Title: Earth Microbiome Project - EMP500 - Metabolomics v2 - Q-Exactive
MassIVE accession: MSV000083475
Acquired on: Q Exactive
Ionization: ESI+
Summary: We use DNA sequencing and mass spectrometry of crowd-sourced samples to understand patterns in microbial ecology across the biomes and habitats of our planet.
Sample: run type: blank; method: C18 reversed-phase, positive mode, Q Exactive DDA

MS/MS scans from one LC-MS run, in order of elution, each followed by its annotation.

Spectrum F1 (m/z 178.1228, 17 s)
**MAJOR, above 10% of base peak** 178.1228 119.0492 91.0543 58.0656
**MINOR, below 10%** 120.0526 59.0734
Ion formula C11H16NO+; adduct and structure open. Class: Benzene and substituted derivatives. Confidence 1.00.
Assigned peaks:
58.0656: C3H8N+
91.0543: C7H7+ (C4H9NO lost)
119.0492: C8H7O+ (C3H9N lost)
178.1228: C11H16NO+ (precursor)
Ranked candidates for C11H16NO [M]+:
(3-formylphenyl)methyl-trimethylazanium, C[N+](C)(C)Cc1cccc(C=O)c1 (0.18)
(2-formylphenyl)methyl-trimethylazanium, C[N+](C)(C)Cc1ccccc1C=O (0.18)
trimethyl(phenacyl)azanium, C[N+](C)(C)CC(=O)c1ccccc1 (0.16)
(4-formylphenyl)methyl-trimethylazanium, C[N+](C)(C)Cc1ccc(C=O)cc1 (0.04)
none of these (0.44)

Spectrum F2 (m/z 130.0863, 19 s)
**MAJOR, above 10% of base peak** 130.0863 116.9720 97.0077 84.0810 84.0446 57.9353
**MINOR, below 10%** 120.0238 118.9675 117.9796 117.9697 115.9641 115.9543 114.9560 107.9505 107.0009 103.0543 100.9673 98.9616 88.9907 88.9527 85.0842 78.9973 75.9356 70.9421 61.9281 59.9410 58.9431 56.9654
Ion C6H12NO2+, likely [M+H]+ of C6H11NO2; structure open. Confidence 0.94.
Assigned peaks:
84.0446: C4H6NO+ (C2H6O lost)
84.0810: C5H10N+ (CH2O2 lost)
130.0863: C6H12NO2+ (precursor)

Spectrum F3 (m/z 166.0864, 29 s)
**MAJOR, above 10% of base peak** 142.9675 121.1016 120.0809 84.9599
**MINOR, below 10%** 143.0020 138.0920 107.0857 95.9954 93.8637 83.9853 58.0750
Ion C9H12NO2+, likely [M+H]+ of C9H11NO2; structure open. Confidence 0.99.
Assigned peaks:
107.0857: C8H11+ (CHNO2 lost)
120.0809: C8H10N+ (CH2O2 lost)
138.0920: C8H12NO+ (CO lost)
Ranked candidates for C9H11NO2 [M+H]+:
Atrolactamide, CC(O)(C(N)=O)c1ccccc1 (0.10)
none of these (0.90)

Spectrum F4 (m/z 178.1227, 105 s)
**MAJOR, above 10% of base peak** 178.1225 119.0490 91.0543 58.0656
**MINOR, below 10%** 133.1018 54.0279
Ion formula C11H16NO+; adduct and structure open. Confidence 1.00.
Assigned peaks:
58.0656: C3H8N+
91.0543: C7H7+ (C4H9NO lost)
119.0490: C8H7O+ (C3H9N lost)
133.1018: C10H13+ (CH3NO lost)
178.1225: C11H16NO+ (precursor)
Ranked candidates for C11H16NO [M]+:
(3-formylphenyl)methyl-trimethylazanium, C[N+](C)(C)Cc1cccc(C=O)c1 (0.18)
(2-formylphenyl)methyl-trimethylazanium, C[N+](C)(C)Cc1ccccc1C=O (0.18)
trimethyl(phenacyl)azanium, C[N+](C)(C)CC(=O)c1ccccc1 (0.16)
(4-formylphenyl)methyl-trimethylazanium, C[N+](C)(C)Cc1ccc(C=O)cc1 (0.04)
none of these (0.44)

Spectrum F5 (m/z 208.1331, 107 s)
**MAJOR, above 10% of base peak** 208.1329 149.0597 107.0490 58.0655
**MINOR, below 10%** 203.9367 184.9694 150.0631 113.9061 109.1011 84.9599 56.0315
Ion formula C12H18NO2+; adduct and structure open. Confidence 1.00.
Assigned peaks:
58.0655: C3H8N+
107.0490: C7H7O+
109.1011: C8H13+ (C4H5NO2 lost)
149.0597: C9H9O2+ (C3H9N lost)
208.1329: C12H18NO2+ (precursor)
